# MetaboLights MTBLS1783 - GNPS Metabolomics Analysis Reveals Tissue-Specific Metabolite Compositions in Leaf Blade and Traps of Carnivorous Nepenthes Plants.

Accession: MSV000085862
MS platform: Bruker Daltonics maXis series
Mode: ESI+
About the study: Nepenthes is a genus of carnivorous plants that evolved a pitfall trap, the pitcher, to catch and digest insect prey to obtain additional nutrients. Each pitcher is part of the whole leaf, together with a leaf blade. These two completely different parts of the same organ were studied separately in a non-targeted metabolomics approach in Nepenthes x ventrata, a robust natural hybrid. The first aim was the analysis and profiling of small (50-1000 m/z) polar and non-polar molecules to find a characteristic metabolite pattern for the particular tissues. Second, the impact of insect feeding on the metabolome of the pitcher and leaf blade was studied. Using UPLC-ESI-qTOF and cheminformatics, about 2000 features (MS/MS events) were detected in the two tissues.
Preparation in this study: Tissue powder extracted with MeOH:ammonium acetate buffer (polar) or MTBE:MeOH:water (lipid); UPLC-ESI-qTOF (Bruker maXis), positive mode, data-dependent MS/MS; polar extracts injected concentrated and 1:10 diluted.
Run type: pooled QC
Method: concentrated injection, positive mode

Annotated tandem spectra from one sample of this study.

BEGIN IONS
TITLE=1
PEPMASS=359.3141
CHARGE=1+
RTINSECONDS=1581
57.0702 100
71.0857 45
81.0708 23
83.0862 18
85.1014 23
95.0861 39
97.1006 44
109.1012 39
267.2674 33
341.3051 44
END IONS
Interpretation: C21H42O4, [M+H]+: MG 18:0 or an isomer (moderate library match). Belongs to monoacylglycerol.
Annotated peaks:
  57.0702: C4H9+
  71.0857: C5H11+
  83.0862: C6H11+
  85.1014: C6H13+
  95.0861: C7H11+
  97.1006: C7H13+
  109.1012: C8H13+
  267.2674: C18H35O+
  341.3051: C21H41O3+

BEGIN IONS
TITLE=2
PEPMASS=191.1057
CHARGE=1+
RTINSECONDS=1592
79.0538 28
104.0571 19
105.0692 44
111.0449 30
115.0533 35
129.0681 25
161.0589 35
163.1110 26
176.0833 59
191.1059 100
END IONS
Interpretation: Ion formula C12H15O2+; adduct and structure open.
Candidates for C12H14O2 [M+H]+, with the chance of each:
  Ligustilide, CCCC=C1OC(=O)C2=C1CCC=C2: 0.33
  2,2,3,4-tetramethyl-1-benzofuran-6-one, CC1=CC(=O)C=C2OC(C)(C)C(C)=C12: 0.05
  other: 0.62
Annotated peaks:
  79.0538: C6H7+
  105.0692: C8H9+
  115.0533: C9H7+
  161.0589: C10H9O2+
  163.1110: C11H15O+
  176.0833: C11H12O2+•
  191.1059: C12H15O2+ precursor

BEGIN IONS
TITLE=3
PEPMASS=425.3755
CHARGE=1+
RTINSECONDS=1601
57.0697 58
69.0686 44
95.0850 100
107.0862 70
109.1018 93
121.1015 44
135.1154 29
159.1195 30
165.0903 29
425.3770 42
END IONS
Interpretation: Ion formula C30H49O+; adduct and structure open.
Annotated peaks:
  57.0697: C4H9+
  95.0850: C7H11+
  107.0862: C8H11+
  109.1018: C8H13+
  121.1015: C9H13+
  425.3770: C30H49O+ precursor

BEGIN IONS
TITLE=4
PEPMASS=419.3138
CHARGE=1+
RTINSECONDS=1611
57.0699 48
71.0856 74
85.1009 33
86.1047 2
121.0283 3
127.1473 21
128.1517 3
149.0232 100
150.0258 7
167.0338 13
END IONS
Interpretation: Diisononyl phthalate, C26H42O4, [M+H]+, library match (level 2). SMILES CC(C)CCCCCCOC(=O)c1ccccc1C(=O)OCCCCCCC(C)C A positional isomer or stereoisomer could give the same spectrum. (Benzenoids / Benzene and substituted derivatives).
Annotated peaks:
  57.0699: C4H9+
  71.0856: C5H11+
  85.1009: C6H13+
  121.0283: C7H5O2+
  149.0232: C8H5O3+
